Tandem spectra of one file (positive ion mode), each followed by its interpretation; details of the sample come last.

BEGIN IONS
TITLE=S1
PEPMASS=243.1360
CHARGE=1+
120.0561 7 C6H6N3+
134.0713 5 C7H8N3+
161.0822 69 C8H9N4+
175.0978 6 C9H11N4+
178.9599 5
179.0928 18
202.1087 100 C10H12N5+
220.1193 45
226.0817 6
243.1362 36 precursor
END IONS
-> Composition C12H15N6+; not identified further. Another ion of the same compound would help confirm this. (p = 0.93). Observed at 418 s.

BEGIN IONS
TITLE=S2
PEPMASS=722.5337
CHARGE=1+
111.1172 15 C8H15+
133.1013 15 C10H13+
135.1169 25 C10H15+
173.1325 52 C13H17+
177.1637 10 C13H21+
255.2106 13 C19H27+
257.2263 34 C19H29+
259.2420 100 C19H31+
401.2687 21 C25H37O4+
403.2849 10 C25H39O4+
END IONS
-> Ion C45H72NO6+, likely [M+NH4]+ of C45H68O6; structure open. Likely class: Prenol lipids. (p = 0.97). Observed at 422 s.
Structure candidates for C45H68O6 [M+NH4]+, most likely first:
CC(C)c1ccc2c(c1)CCC1C(C)(C(=O)OCC(CO)(CO)COC(=O)C3(C)CCCC4(C)C5CCC(C(C)C)C=C5CCC34)CCCC21C (in silico), p=8%
CC(C)C1=CC2=CCC3C(C)(C(=O)OCCOCCOCOC(=O)C4(C)CCCC5(C)C6CCC(C(C)C)=CC6=CCC45)CCCC3(C)C2CC1, p=3%
something else, p=89%

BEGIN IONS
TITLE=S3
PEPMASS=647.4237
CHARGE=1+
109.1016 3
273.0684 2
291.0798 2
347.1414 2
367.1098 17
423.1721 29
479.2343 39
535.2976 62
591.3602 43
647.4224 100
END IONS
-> No confident match or formula. Observed at 432 s.

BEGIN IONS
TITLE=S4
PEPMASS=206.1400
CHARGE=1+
109.0762 16 C6H9N2+
112.0872 31 C5H10N3+
122.0715 24 C6H8N3+
124.0871 29 C6H10N3+
148.0868 32 C8H10N3+
163.0977 33 C8H11N4+
164.0931 58 C7H10N5+
165.1134 43 C8H13N4+
189.1134 41 C10H13N4+
206.1400 100 precursor
END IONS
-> Composition C10H16N5+; not identified further. (p = 0.97). Observed at 434 s.

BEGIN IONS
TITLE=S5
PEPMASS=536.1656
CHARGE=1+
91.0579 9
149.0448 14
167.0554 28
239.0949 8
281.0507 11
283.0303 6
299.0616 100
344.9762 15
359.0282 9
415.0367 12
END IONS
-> Not annotated. Observed at 435 s.

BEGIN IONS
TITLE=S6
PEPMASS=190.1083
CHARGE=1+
80.0501 9 C5H6N+
108.0561 14 C5H6N3+
122.0715 15 C6H8N3+
124.0871 9 C6H10N3+
148.0867 14 C8H10N3+
149.0822 100 C7H9N4+
150.0900 17 C7H10N4+•
163.0977 15 C8H11N4+
173.0821 14 C9H9N4+
190.1084 57 precursor
END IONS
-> Composition C9H12N5+; not identified further. (p = 0.99). Observed at 437 s.

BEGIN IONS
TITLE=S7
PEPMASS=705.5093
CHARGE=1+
83.0862 6 C6H11+
109.1015 6 C8H13+
125.1327 17 C9H17+
135.1169 53 C10H15+
149.1327 9 C11H17+
173.1326 46 C13H17+
177.1638 15 C13H21+
255.2104 7 C19H27+
259.2421 100 C19H31+
401.2686 39 C25H37O4+
END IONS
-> Ion C45H69O6+, likely [M+H]+ of C45H68O6; structure open. Likely class: Prenol lipids. (p = 0.92). Observed at 440 s.
Structure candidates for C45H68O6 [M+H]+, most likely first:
CC(C)c1ccc2c(c1)CCC1C(C)(C(=O)OCC(CO)(CO)COC(=O)C3(C)CCCC4(C)C5CCC(C(C)C)C=C5CCC34)CCCC21C (in silico), p=8%
CC(C)C1=CC2=CCC3C(C)(C(=O)OCCOCCOCOC(=O)C4(C)CCCC5(C)C6CCC(C(C)C)=CC6=CCC45)CCCC3(C)C2CC1, p=5%
something else, p=87%

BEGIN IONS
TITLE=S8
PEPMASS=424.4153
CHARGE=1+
83.0861 3
86.0606 2
89.0603 2
97.1018 3
130.0865 4 C6H12NO2+
352.3933 13 C24H50N+
382.4045 22 C25H52NO+
383.4076 10
394.4045 100 C26H52NO+
424.4155 12 precursor
END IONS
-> Ion formula probably C27H54NO2+. (p = 0.80). Observed at 442 s.

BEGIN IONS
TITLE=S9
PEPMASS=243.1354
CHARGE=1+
120.0561 5 C6H6N3+
134.0710 5 C7H8N3+
161.0823 77 C8H9N4+
163.0982 5 C8H11N4+
175.0979 5 C9H11N4+
179.0928 21
202.1088 100 C10H12N5+
220.1194 53
226.0813 5
243.1360 35 precursor
END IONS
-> Composition C12H15N6+; not identified further. Another ion of the same compound would help confirm this. (p = 0.97). Observed at 444 s.

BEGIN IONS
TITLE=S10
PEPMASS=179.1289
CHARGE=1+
95.0609 25 C5H7N2+
97.0765 8 C5H9N2+
110.0717 7 C5H8N3+
120.0558 6 C6H6N3+
121.0762 6 C7H9N2+
136.0870 10 C7H10N3+
137.0822 100 C6H9N4+
138.1026 15 C7H12N3+
162.1025 13 C9H12N3+
179.1289 36 precursor
END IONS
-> Composition C9H15N4+; not identified further. (p = 0.99). Observed at 445 s.

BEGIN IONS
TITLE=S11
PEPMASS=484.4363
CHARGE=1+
83.0861 2
86.0606 2
88.0763 1
97.1016 2
111.1172 1
130.0863 3
352.3937 11 C24H50N+
382.4044 19 C25H52NO+
394.4044 100 C26H52NO+
424.4150 14 C27H54NO2+
END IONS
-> Composition C29H58NO4+; not identified further. (p = 0.93). Observed at 445 s.

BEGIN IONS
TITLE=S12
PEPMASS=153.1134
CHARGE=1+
85.0766 14 C4H9N2+
89.0025 4
95.0609 19 C5H7N2+
109.0764 7 C6H9N2+
110.0717 37 C5H8N3+
111.0796 65
111.0916 24 C6H11N2+
112.0873 100 C5H10N3+
136.0870 36 C7H10N3+
153.1134 70 precursor
END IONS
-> Composition C7H13N4+; not identified further. (p = 1.00). Observed at 449 s.

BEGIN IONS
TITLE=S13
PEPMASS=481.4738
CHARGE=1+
197.2014 31 C12H25N2+
198.1852 91 C12H24NO+
215.2116 25 C12H27N2O+
226.2166 28 C14H28NO+
253.2638 24 C16H33N2+
254.2478 56 C16H32NO+
282.2794 28 C18H36NO+
309.3265 30 C20H41N2+
310.3102 100 C20H40NO+
481.4717 26 precursor
END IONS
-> Ion C30H61N2O2+, likely [M+H]+ of C30H60N2O2; structure open. (p = 0.95). Observed at 452 s.

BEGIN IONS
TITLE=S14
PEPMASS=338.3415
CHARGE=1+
81.0705 23 C6H9+
83.0861 37 C6H11+
95.0860 26 C7H11+
97.1017 35 C7H13+
109.1015 19 C8H13+
111.1171 20 C8H15+
135.1169 19 C10H15+
303.3045 27 C22H39+
321.3153 29 C22H41O+
338.3418 100 precursor
END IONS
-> Ion C22H44NO+, likely [M+H]+ of C22H43NO; structure open. (p = 0.97). Observed at 458 s.

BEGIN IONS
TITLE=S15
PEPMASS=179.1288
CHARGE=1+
95.0609 24 C5H7N2+
97.0765 9 C5H9N2+
110.0716 7 C5H8N3+
121.0763 6 C7H9N2+
136.0870 10 C7H10N3+
137.0822 100 C6H9N4+
138.0665 6
138.1026 15 C7H12N3+
162.1026 13 C9H12N3+
179.1289 36 precursor
END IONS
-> Composition C9H15N4+; not identified further. (p = 0.99). Observed at 465 s.

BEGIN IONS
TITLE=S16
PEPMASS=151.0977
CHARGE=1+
81.0454 3 C4H5N2+
83.0610 8 C4H7N2+
84.0562 4 C3H6N3+
93.0453 4 C5H5N2+
109.0764 9 C6H9N2+
110.0716 60 C5H8N3+
111.0794 72
124.0871 19 C6H10N3+
134.0713 15 C7H8N3+
151.0977 100 precursor
END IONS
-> Composition C7H11N4+; not identified further. (p = 0.99). Observed at 469 s.

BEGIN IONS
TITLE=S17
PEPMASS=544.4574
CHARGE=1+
81.0705 16 C6H9+
85.1018 12 C6H13+
95.0860 21 C7H11+
98.0719 3
109.1016 7 C8H13+
127.1119 20 C8H15O+
137.1324 4 C10H17+
155.1429 25 C10H19O+
355.2842 100 C21H39O4+
383.3155 51 C23H43O4+
END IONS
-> Ion C31H62NO6+, likely [M+NH4]+ of C31H58O6; structure open. Likely class: Glycerolipids. (p = 0.96). Observed at 469 s.

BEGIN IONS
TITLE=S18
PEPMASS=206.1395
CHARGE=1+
112.0873 27 C5H10N3+
122.0714 18 C6H8N3+
124.0872 29 C6H10N3+
148.0870 24 C8H10N3+
163.0977 30 C8H11N4+
164.0932 56 C7H10N5+
164.1180 16 C9H14N3+
165.1134 43 C8H13N4+
189.1136 42 C10H13N4+
206.1400 100 precursor
END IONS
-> Composition C10H16N5+; not identified further. (p = 0.97). Observed at 474 s.

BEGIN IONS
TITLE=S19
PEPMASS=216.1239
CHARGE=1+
97.0766 8 C5H9N2+
107.0607 11 C6H7N2+
134.0716 41 C7H8N3+
136.0872 7 C7H10N3+
148.0870 13 C8H10N3+
175.0978 61 C9H11N4+
176.1057 21 C9H12N4+•
189.1134 13 C10H13N4+
199.0976 9 C11H11N4+
216.1245 100 precursor
END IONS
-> Composition C11H14N5+; not identified further. (p = 1.00). Observed at 475 s.

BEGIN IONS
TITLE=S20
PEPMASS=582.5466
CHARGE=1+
81.0705 7 C6H9+
83.0861 10 C6H11+
95.0860 10 C7H11+
97.1016 11 C7H13+
121.1014 7 C9H13+
135.1169 9 C10H15+
149.1326 7 C11H17+
247.2420 14 C18H31+
265.2527 18 C18H33O+
282.2791 100 C18H36NO+
END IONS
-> Composition C36H72NO4+; not identified further. (p = 1.00). Observed at 482 s.

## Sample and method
MS platform: Q Exactive
Preparation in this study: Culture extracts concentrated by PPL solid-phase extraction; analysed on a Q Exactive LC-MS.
Study design: The design appears to include several culture groups (coded 1, 2 and C) with blanks and a pooled QC.
This injection: run type: pooled QC
Data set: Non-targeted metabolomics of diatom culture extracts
Tags: Diatom, Exometabolome, Environmental Metabolomics
